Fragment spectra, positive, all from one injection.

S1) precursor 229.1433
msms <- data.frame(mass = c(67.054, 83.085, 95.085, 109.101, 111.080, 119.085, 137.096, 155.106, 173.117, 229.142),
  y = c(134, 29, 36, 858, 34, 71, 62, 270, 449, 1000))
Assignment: Ion C12H21O4+, likely [M+H]+ of C12H20O4; structure open. (p = 0.94). RT 4.5 min.
Peaks:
67.054 C5H7+
95.085 C7H11+
109.101 C8H13+
111.080 C7H11O+
119.085 C9H11+
137.096 C9H13O+ loss of C3H8O3
155.106 C9H15O2+ loss of C3H6O2
173.117 C9H17O3+ loss of C3H4O
229.142 C12H21O4+ precursor

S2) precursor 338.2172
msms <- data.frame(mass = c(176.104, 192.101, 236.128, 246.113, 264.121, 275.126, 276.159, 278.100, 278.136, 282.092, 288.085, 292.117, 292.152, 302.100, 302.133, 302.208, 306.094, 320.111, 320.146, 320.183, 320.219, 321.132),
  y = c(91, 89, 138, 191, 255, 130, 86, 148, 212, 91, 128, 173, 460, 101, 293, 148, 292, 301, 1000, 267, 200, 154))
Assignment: Not annotated. RT 4.5 min.

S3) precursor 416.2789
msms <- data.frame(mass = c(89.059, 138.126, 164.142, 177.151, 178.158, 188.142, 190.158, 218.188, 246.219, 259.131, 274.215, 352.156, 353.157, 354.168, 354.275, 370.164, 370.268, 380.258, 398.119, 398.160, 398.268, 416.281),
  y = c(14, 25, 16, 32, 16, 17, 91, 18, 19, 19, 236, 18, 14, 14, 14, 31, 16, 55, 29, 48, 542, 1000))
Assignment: No annotation. RT 4.7 min.

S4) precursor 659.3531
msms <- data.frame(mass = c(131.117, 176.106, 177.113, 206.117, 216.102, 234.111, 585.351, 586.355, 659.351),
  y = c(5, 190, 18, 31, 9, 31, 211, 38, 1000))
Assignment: Unassigned. RT 5.3 min.

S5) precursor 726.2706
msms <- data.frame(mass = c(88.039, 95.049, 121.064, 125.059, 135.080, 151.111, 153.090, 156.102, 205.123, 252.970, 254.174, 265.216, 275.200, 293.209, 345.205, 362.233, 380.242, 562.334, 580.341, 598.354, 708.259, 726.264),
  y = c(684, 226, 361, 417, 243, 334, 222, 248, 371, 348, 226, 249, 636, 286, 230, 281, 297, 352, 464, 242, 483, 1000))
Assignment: Formula C38H46BrF2N3O4 ([M+H]+), rings plus double bonds: 16. No structure assigned. RT 5.6 min.
Peaks:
88.039 C3H6NO2+
95.049 C6H7O+
121.064 C8H9O+
125.059 C7H9O2+
135.080 C9H11O+
151.111 C10H15O+
153.090 C9H13O2+
156.102 C8H14NO2+
205.123 C10H18FO3+
254.174 C14H24NO3+
293.209 C18H29O3+
345.205 C21H29O4+
362.233 C24H30N2O+•
562.334 C35H44F2N2O2+•
580.341 C38H46NO4+
598.354 C38H47FN2O3+•
708.259 C38H45BrF2N3O3+ loss of H2O
726.264 C38H47BrF2N3O4+ precursor

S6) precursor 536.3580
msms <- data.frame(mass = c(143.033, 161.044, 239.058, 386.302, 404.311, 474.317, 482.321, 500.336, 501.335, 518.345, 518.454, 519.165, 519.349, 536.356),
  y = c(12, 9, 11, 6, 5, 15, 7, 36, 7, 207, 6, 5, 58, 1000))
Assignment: Best ion formula, uncertain: C30H50NO7+. (p = 0.83). RT 5.7 min.
Peaks:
143.033 C6H7O4+
161.044 C6H9O5+
500.336 C30H46NO5+ loss of 2 H2O
518.345 C30H48NO6+ loss of H2O
536.356 C30H50NO7+ precursor

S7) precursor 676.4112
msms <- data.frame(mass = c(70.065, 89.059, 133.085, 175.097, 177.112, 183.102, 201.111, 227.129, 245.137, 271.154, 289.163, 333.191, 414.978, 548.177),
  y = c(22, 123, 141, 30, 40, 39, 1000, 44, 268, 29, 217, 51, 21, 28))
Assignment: Ion C30H62NO15+, likely [M+NH4]+ of C30H58O15; structure open. (p = 0.90). RT 5.7 min.
Peaks:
89.059 C4H9O2+
133.085 C6H13O3+
201.111 C10H17O4+
245.137 C12H21O5+
289.163 C14H25O6+
Structure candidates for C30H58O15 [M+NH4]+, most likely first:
O=C(O)CCCCCCC(=O)OCCOCCOCCOCCOCCOCCOCCOCCOCCOCCOCCO (in silico): 7%
O=C(CCCCCCC(=O)OCCOCCOCCOCCOCCOCCO)OCCOCCOCCOCCOCCO (in silico): 4%
not listed: 89%

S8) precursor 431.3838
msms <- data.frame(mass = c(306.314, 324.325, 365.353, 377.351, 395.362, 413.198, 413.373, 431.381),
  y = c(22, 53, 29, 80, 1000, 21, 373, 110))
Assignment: Ion C24H51N2O4+, likely [M+H]+ of C24H50N2O4; structure open. (p = 0.88). RT 5.8 min.
Peaks:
324.325 C21H42NO+
377.351 C24H45N2O+ loss of 3 H2O
395.362 C24H47N2O2+ loss of 2 H2O
413.373 C24H49N2O3+ loss of H2O
431.381 C24H51N2O4+ precursor

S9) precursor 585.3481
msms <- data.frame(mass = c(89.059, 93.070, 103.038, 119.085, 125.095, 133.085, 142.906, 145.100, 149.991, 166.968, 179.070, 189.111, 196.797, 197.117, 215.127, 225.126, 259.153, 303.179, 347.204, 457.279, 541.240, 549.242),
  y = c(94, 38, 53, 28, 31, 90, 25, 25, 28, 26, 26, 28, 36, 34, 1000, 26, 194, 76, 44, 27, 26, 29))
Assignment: Ion C27H53O13+, likely [M+H]+ of C27H52O13; structure open. (p = 0.91). RT 6.0 min.
Peaks:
89.059 C4H9O2+
103.038 C4H7O3+
133.085 C6H13O3+
215.127 C11H19O4+
259.153 C13H23O5+
303.179 C15H27O6+
Structure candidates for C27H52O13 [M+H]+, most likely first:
O=C(O)CCCCCCCC(=O)OCCOCCOCCOCCOCCOCCOCCOCCOCCO (in silico): 9%
O=C(CCCCCCCC(=O)OCCOCCOCCOCCOCCO)OCCOCCOCCOCCO (in silico): 8%
not listed: 83%

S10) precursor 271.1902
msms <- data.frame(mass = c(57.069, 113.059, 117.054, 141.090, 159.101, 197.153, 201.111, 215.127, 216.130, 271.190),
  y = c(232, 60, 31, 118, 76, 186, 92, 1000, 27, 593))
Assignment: Ion C15H27O4+, likely [M+H]+ of C15H26O4; structure open. (p = 0.87). RT 6.1 min.
Peaks:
57.069 C4H9+
113.059 C6H9O2+
141.090 C8H13O2+
159.101 C8H15O3+
197.153 C12H21O2+ loss of C3H6O2
201.111 C10H17O4+ loss of C5H10
215.127 C11H19O4+ loss of C4H8
271.190 C15H27O4+ precursor

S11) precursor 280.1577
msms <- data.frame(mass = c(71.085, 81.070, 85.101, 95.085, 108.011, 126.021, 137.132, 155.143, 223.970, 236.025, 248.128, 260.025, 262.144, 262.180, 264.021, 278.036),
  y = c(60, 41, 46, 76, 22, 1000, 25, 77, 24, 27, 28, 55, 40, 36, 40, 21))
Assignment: Ion C12H26NO4S+, likely [M+H]+ of C12H25NO4S; structure open. Likely class: Fatty Acyls. (p = 0.96). RT 6.6 min.
Peaks:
71.085 C5H11+
81.070 C6H9+
85.101 C6H13+
95.085 C7H11+
126.021 C2H8NO3S+
155.143 C10H19O+

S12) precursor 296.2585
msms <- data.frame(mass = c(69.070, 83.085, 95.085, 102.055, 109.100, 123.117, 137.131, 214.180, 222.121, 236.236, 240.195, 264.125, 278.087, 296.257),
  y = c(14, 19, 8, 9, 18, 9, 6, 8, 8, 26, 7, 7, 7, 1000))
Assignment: Ion formula C18H34NO2+; adduct and structure open. (p = 0.98). RT 6.6 min.
Peaks:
69.070 C5H9+
83.085 C6H11+
95.085 C7H11+
102.055 C4H8NO2+
109.100 C8H13+
123.117 C9H15+
137.131 C10H17+
236.236 C16H30N+ loss of C2H4O2
240.195 C14H26NO2+ loss of C4H8
296.257 C18H34NO2+ precursor

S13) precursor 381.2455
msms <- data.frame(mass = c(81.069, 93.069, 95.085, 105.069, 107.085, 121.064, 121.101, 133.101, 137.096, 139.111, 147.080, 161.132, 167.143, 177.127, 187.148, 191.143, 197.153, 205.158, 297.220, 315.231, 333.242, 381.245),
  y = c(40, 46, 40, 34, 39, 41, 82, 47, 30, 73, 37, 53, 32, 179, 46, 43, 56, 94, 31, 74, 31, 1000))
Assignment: Precursor ion composition C22H37O3S+; no structure assigned. RT 6.9 min.
Peaks:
81.069 C6H9+
93.069 C7H9+
95.085 C7H11+
105.069 C8H9+
107.085 C8H11+
121.064 C8H9O+
121.101 C9H13+
133.101 C10H13+
137.096 C9H13O+
139.111 C9H15O+
147.080 C10H11O+
161.132 C12H17+
167.143 C11H19O+
177.127 C12H17O+
187.148 C14H19+
191.143 C13H19O+
197.153 C12H21O2+
205.158 C14H21O+
297.220 C21H29O+ loss of CH8O2S
315.231 C21H31O2+ loss of CH6OS
333.242 C21H33O3+ loss of CH4S
381.245 C22H37O3S+ precursor

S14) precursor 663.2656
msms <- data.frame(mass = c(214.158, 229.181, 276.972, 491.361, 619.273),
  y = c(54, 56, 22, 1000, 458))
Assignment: No annotation. RT 7.0 min.

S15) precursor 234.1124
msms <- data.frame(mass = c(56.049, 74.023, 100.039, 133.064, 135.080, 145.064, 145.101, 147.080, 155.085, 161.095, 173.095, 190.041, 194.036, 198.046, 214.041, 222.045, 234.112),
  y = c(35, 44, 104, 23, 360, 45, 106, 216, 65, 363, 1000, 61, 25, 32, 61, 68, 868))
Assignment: Ion C13H16NO3+, likely [M+H]+ of C13H15NO3; structure open. Likely class: Phenol ethers. (p = 0.87). RT 7.0 min.
Peaks:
74.023 C2H4NO2+
100.039 C4H6NO2+
135.080 C9H11O+ loss of C4H5NO2
145.064 C10H9O+ loss of C3H7NO2
145.101 C11H13+ loss of C2H3NO3
147.080 C10H11O+ loss of C3H5NO2
155.085 C12H11+ loss of CH5NO3
161.095 C11H13O+ loss of C2H3NO2
173.095 C12H13O+ loss of CH3NO2
234.112 C13H16NO3+ precursor

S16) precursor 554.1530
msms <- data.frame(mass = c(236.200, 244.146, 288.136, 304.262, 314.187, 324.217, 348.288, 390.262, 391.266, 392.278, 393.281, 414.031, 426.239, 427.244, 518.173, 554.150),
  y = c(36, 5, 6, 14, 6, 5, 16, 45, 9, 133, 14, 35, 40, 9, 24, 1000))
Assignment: Not annotated. RT 7.3 min.

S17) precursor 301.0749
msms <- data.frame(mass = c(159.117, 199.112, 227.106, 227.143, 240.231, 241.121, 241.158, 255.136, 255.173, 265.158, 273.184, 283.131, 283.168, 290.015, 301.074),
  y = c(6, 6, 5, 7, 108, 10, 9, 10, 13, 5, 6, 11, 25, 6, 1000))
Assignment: No confident match or formula. RT 7.4 min.

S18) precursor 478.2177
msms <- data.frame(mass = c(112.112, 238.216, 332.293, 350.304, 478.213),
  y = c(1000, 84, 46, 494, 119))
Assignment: No confident match or formula. RT 7.8 min.

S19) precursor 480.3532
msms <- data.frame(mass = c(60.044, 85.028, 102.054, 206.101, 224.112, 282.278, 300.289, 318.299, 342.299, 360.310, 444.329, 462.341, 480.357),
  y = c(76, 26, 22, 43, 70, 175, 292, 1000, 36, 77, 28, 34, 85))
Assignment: Ion formula C24H50NO8+; adduct and structure open. (p = 1.00). RT 8.0 min.
Peaks:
60.044 C2H6NO+
206.101 C8H16NO5+
224.112 C8H18NO6+
282.278 C18H36NO+
300.289 C18H38NO2+
318.299 C18H40NO3+
360.310 C20H42NO4+

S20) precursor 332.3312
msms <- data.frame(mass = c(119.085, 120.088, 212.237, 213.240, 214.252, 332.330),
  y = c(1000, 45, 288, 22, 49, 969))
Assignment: Ion formula C23H42N+; adduct and structure open. Likely class: Benzene and substituted derivatives. (p = 1.00). RT 9.1 min.
Peaks:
119.085 C9H11+
212.237 C14H30N+
214.252 C14H32N+
332.330 C23H42N+ precursor

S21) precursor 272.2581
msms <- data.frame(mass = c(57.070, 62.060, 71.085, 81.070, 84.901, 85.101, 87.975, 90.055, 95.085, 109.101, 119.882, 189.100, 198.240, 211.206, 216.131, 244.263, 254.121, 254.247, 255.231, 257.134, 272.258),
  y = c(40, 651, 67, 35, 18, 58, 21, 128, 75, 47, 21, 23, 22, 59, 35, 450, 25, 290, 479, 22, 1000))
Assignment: NAE 14:0, C16H33NO2, [M+H]+; N-acylethanolamine by its class-specific fragments. Branching and the place of the chain on the backbone are not determined. RT 9.6 min.
Peaks:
57.070 C4H9+
62.060 C2H8NO+
71.085 C5H11+
81.070 C6H9+
85.101 C6H13+
90.055 C3H8NO2+
95.085 C7H11+
109.101 C8H13+
244.263 C15H34NO+ loss of CO
254.247 C16H32NO+ loss of H2O
255.231 C16H31O2+ loss of NH3
272.258 C16H34NO2+ precursor

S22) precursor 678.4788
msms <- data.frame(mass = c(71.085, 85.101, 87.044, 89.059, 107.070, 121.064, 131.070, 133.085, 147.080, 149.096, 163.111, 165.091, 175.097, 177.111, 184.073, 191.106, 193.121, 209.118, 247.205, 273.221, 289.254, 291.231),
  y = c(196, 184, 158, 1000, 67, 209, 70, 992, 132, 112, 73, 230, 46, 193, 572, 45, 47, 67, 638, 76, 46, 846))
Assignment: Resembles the [M+NH4]+ spectrum of Nonoxynol-9 (CCCCCCCCCc1ccc(OCCOCCOCCOCCOCCOCCOCCOCCOCCO)cc1, m/z 634.4525); the precursor differs by +C2H4O. Formula C35H64O11, [M+NH4]+. The formula is firmer than the structure. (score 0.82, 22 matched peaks). RT 9.9 min.
Peaks:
71.085 C5H11+
85.101 C6H13+
87.044 C4H7O2+
89.059 C4H9O2+
107.070 C4H11O3+
121.064 C8H9O+
131.070 C6H11O3+
133.085 C6H13O3+
147.080 C10H11O+
149.096 C10H13O+
163.111 C11H15O+
165.091 C10H13O2+
177.111 C8H17O4+
191.106 C12H15O2+
193.121 C12H17O2+
247.205 C17H27O+
273.221 C19H29O+
291.231 C19H31O2+

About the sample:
Source given for the study: environmental samples
Mass spectrometer: LTQ Orbitrap Elite
Run details: material: seawater or river water; method: LC-MS/MS positive mode, LTQ Orbitrap Elite; setting: surf zone; extract: PPL solid-phase extraction; latitude and longitude as deposited: 32.87 N, 117.26 W
Data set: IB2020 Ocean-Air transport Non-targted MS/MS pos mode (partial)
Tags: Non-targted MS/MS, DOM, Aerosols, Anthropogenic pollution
